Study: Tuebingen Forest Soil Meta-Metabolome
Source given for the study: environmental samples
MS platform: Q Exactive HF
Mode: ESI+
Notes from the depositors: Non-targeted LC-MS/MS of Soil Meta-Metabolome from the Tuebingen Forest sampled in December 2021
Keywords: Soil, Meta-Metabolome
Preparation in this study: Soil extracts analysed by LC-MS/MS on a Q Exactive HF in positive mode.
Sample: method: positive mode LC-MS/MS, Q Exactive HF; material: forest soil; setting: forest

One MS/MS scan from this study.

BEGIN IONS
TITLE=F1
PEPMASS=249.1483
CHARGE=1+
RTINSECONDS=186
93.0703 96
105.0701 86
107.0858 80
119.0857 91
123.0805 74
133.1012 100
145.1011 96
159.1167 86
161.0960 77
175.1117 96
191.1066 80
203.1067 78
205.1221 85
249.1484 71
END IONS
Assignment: Ion formula C15H21O3+; adduct and structure open.
Assigned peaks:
  m/z 93.0703 C7H9+
  m/z 105.0701 C8H9+
  m/z 107.0858 C8H11+
  m/z 119.0857 C9H11+
  m/z 161.0960 C11H13O+ (loss of C4H8O2)
  m/z 175.1117 C12H15O+ (loss of C3H6O2)
  m/z 191.1066 C12H15O2+ (loss of C3H6O)
  m/z 203.1067 C13H15O2+ (loss of C2H6O)
  m/z 205.1221 C13H17O2+ (loss of C2H4O)
  m/z 249.1484 C15H21O3+ (precursor)
